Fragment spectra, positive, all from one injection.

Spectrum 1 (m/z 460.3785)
strong (>30%): 443.3491 [C29H47O3+ (NH3 lost)]
medium (5-30%): 444.3532 303.2305 [C20H31O2+] 219.1738 [C15H23O+] 460.3794 [C29H50NO3+ precursor] 237.1837 [C15H25O2+] 201.1631 [C15H21+] 189.1629 [C14H21+] 425.3372 [C29H45O2+ (H2O + NH3 lost)] 207.1734 [C14H23O+]
Result: Composition C29H50NO3+; not identified further. (p = 1.00). RT = 9.6 min

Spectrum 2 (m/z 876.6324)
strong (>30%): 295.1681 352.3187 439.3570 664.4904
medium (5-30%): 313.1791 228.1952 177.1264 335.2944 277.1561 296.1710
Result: Unassigned. RT = 9.5 min

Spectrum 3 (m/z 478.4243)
strong (>30%): 425.3747 [C30H49O+ (2 H2O + NH3 lost)] 443.3868 [C30H51O2+ (H2O + NH3 lost)] 191.1789 [C14H23+]
medium (5-30%): 426.3772 217.1932 [C16H25+] 444.3866 478.4279 [C30H56NO3+ precursor] 461.3984 [C30H53O3+ (NH3 lost)] 203.1778 [C15H23+] 407.3632 [C30H47+ (H9NO3 lost)]
Result: Composition C30H56NO3+; not identified further. (p = 1.00). RT = 9.5 min

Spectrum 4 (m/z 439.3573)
strong (>30%): 439.3562 [C30H47O2+ precursor]
medium (5-30%): 421.3455 [C30H45O+ (H2O lost)] 287.1996 [C19H27O2+] 301.2150 [C20H29O2+] 147.0805 [C10H11O+] 422.3488 269.1896 [C19H25O+]
weak (<5%): 285.2193 [C20H29O+] 137.1320 [C10H17+] 299.2380
Result: Composition C30H47O2+; not identified further. (p = 0.96). RT = 9.7 min

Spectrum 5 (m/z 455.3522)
strong (>30%): 455.3509 [C30H47O3+ precursor]
medium (5-30%): 397.3089 [C27H41O2+ (C3H6O lost)] 379.2982 [C27H39O+ (C3H8O2 lost)] 437.3398 [C30H45O2+ (H2O lost)]
weak (<5%): 398.3121 329.2443 [C22H33O2+] 311.2367 [C22H31O+] 257.1900 121.1001 187.1467 [C14H19+]
Result: Composition C30H47O3+; not identified further. (p = 1.00). RT = 9.5 min

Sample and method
Organism: Euphorbia amygdaloides
Instrument: Maxis II q-TOF
Preparation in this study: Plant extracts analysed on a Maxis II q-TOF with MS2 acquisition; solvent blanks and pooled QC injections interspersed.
Study: Various plant parts
